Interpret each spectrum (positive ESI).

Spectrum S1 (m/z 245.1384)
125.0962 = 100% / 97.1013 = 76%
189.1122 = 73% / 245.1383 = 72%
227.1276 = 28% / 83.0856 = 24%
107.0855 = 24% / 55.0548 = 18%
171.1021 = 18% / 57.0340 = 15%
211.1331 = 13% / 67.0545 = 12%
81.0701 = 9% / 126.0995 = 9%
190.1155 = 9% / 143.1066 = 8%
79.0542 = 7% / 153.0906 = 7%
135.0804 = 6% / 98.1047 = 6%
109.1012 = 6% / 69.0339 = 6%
Ion formula C12H21O5+; adduct and structure open. Estimated probability 0.99. It comes off at 130 s.
Peak formulas, by exact mass: 55.0548 C4H7+ | 57.0340 C3H5O+ | 67.0545 C5H7+ | 69.0339 C4H5O+ | 79.0542 C6H7+ | 81.0701 C6H9+ | 83.0856 C6H11+ | 97.1013 C7H13+ | 107.0855 C8H11+ | 109.1012 C8H13+ | 125.0962 C8H13O+ | 135.0804 C9H11O+ | 143.1066 C8H15O2+ | 153.0906 C9H13O2+ | 171.1021 C9H15O3+ | 189.1122 C9H17O4+ | 227.1276 C12H19O4+ | 245.1383 C12H21O5+ (precursor)

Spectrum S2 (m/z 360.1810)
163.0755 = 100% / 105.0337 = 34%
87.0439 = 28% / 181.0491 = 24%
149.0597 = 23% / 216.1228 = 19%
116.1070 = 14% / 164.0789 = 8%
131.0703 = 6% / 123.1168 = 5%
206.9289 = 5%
Likely formula C20H22O5 ([M+NH4]+, ion C20H26NO5+). Likely class: Benzene and substituted derivatives. Estimated probability 0.94. It comes off at 97 s.
Peak formulas, by exact mass: 87.0439 C4H7O2+ | 105.0337 C7H5O+ | 123.1168 C9H15+ | 131.0703 C6H11O3+ | 149.0597 C9H9O2+ | 163.0755 C10H11O2+ | 181.0491 C9H9O4+ | 216.1228 C10H18NO4+
Possible structures for C20H22O5 [M+NH4]+ (probability): 3-(3-benzoyloxypropoxy)propyl benzoate, O=C(OCCCOCCCOC(=O)c1ccccc1)c1ccccc1 (0.25) | Di(propylene glycol) dibenzoate, CC(COCC(C)OC(=O)c1ccccc1)OC(=O)c1ccccc1 (0.19) | 2-(2-benzoyloxypropoxy)propyl benzoate, CC(COC(=O)c1ccccc1)OCC(C)OC(=O)c1ccccc1 (0.15) | 2-(1-benzoyloxypropan-2-yloxy)propyl benzoate, CC(COC(=O)c1ccccc1)OC(C)COC(=O)c1ccccc1 (0.07) | none of these (0.34)

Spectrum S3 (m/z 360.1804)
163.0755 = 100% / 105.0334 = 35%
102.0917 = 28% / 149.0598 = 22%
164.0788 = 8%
Ion formula C20H26NO5+; adduct and structure open. Likely class: Benzene and substituted derivatives. Estimated probability 0.92. It comes off at 86 s.
Peak formulas, by exact mass: 105.0334 C7H5O+ | 149.0598 C9H9O2+ | 163.0755 C10H11O2+

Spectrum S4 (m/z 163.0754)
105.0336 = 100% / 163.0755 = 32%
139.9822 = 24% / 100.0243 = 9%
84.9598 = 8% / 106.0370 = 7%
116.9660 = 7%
Ion formula C10H11O2+; adduct and structure open. Estimated probability 0.94. It comes off at 153 s.
Peak formulas, by exact mass: 105.0336 C7H5O+ | 163.0755 C10H11O2+ (precursor)
Possible structures (probability): 3-hydroxypropyl benzoate, O=C(OCCCO)c1ccccc1 as [M+H-H2O]+ (0.04) | Benzoylacetone, CC(=O)CC(=O)c1ccccc1 as [M+H]+ (0.04) | Allyl benzoate, C=CCOC(=O)c1ccccc1 as [M+H]+ (0.04) | none of these (0.88)

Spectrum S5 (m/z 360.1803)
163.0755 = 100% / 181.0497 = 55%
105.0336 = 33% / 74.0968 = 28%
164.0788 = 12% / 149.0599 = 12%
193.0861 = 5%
Ion formula C20H26NO5+; adduct and structure open. Estimated probability 1.00. It comes off at 128 s.
Peak formulas, by exact mass: 105.0336 C7H5O+ | 149.0599 C9H9O2+ | 163.0755 C10H11O2+ | 181.0497 C9H9O4+ | 193.0861 C11H13O3+

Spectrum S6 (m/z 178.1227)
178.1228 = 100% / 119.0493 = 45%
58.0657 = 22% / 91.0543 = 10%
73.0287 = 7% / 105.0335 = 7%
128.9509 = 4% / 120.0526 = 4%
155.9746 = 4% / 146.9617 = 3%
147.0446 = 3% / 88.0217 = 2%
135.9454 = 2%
Ion formula C11H16NO+; adduct and structure open. Estimated probability 1.00. It comes off at 131 s.
Peak formulas, by exact mass: 58.0657 C3H8N+ | 91.0543 C7H7+ | 105.0335 C7H5O+ | 119.0493 C8H7O+ | 178.1228 C11H16NO+ (precursor)
Possible structures for C11H16NO [M]+ (probability): (2-formylphenyl)methyl-trimethylazanium, C[N+](C)(C)Cc1ccccc1C=O (0.16) | trimethyl(phenacyl)azanium, C[N+](C)(C)CC(=O)c1ccccc1 (0.09) | (3-formylphenyl)methyl-trimethylazanium, C[N+](C)(C)Cc1cccc(C=O)c1 (0.06) | none of these (0.69)

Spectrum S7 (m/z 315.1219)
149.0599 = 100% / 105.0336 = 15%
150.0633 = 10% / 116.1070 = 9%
Ion formula C18H19O5+; adduct and structure open. May be an in-source fragment. Estimated probability 1.00. It comes off at 93 s.
Peak formulas, by exact mass: 105.0336 C7H5O+ | 149.0599 C9H9O2+

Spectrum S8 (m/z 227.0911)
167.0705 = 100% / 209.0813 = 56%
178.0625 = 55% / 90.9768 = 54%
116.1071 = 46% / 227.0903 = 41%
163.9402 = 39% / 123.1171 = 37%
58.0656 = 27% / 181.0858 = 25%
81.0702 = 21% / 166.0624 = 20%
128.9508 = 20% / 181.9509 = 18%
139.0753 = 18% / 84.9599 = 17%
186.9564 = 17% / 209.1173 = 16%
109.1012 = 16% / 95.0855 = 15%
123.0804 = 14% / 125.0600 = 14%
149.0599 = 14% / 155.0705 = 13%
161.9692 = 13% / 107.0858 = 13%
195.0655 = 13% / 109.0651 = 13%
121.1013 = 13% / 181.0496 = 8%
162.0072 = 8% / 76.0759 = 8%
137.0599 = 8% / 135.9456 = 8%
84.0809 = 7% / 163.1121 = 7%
Likely formula C11H14O5 ([M+H]+, ion C11H15O5+). Estimated probability 0.96. It comes off at 102 s.
Peak formulas, by exact mass: 81.0702 C6H9+ | 95.0855 C7H11+ | 107.0858 C8H11+ | 109.0651 C7H9O+ | 109.1012 C8H13+ | 121.1013 C9H13+ | 123.0804 C8H11O+ | 125.0600 C7H9O2+ | 137.0599 C8H9O2+ | 139.0753 C8H11O2+ | 149.0599 C9H9O2+ | 155.0705 C8H11O3+ | 166.0624 C9H10O3+• | 167.0705 C9H11O3+ | 178.0625 C10H10O3+• | 181.0496 C9H9O4+ | 181.0858 C10H13O3+ | 195.0655 C10H11O4+ | 209.0813 C11H13O4+ | 227.0903 C11H15O5+ (precursor)

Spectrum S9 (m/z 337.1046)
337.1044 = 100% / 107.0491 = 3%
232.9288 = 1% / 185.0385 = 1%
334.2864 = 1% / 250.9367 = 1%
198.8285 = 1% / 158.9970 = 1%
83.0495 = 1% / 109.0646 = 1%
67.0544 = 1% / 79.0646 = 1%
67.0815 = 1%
Likely formula C18H18O5 ([M+Na]+, ion C18H18NaO5+). Estimated probability 0.93. It comes off at 153 s.
Peak formulas, by exact mass: 67.0544 C5H7+ | 83.0495 C5H7O+ | 107.0491 C7H7O+ | 109.0646 C7H9O+ | 337.1044 C18H18NaO5+ (precursor)

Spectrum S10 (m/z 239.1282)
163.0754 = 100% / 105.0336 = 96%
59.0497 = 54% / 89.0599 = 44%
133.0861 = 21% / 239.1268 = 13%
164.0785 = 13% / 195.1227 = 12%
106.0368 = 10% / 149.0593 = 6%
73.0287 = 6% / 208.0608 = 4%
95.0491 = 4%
Likely formula C13H18O4 ([M+H]+, ion C13H19O4+). Estimated probability 0.95. It comes off at 160 s.
Peak formulas, by exact mass: 59.0497 C3H7O+ | 73.0287 C3H5O2+ | 89.0599 C4H9O2+ | 95.0491 C6H7O+ | 105.0336 C7H5O+ | 133.0861 C6H13O3+ | 149.0593 C9H9O2+ | 163.0754 C10H11O2+ | 239.1268 C13H19O4+ (precursor)
Possible structures for C13H18O4 [M+H]+ (probability): 2-[2-(2-methoxyethoxy)ethoxy]-1-phenylethanone, COCCOCCOCC(=O)c1ccccc1 (0.14) | 1-(2-hydroxypropoxy)propan-2-yl benzoate, CC(O)COCC(C)OC(=O)c1ccccc1 (0.09) | none of these (0.77)

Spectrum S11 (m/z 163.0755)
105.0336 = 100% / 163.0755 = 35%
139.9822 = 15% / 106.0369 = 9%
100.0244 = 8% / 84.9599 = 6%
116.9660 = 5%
Ion formula C10H11O2+; adduct and structure open. May be an in-source fragment. Estimated probability 0.94. It comes off at 164 s.
Peak formulas, by exact mass: 105.0336 C7H5O+ | 163.0755 C10H11O2+ (precursor)

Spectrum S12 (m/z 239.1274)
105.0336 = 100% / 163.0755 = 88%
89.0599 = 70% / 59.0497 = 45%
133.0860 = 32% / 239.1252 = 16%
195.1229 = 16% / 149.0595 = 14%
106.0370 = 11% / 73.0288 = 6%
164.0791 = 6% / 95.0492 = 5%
Likely formula C13H18O4 ([M+H]+, ion C13H19O4+). Estimated probability 0.94. It comes off at 93 s.
Peak formulas, by exact mass: 59.0497 C3H7O+ | 73.0288 C3H5O2+ | 89.0599 C4H9O2+ | 95.0492 C6H7O+ | 105.0336 C7H5O+ | 133.0860 C6H13O3+ | 149.0595 C9H9O2+ | 163.0755 C10H11O2+ | 239.1252 C13H19O4+ (precursor)
Possible structures for C13H18O4 [M+H]+ (probability): 2-[2-(2-methoxyethoxy)ethoxy]-1-phenylethanone, COCCOCCOCC(=O)c1ccccc1 (0.14) | 1-(2-hydroxypropoxy)propan-2-yl benzoate, CC(O)COCC(C)OC(=O)c1ccccc1 (0.09) | none of these (0.77)

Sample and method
Instrument: Q Exactive
Method: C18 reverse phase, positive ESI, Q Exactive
Run type: blank
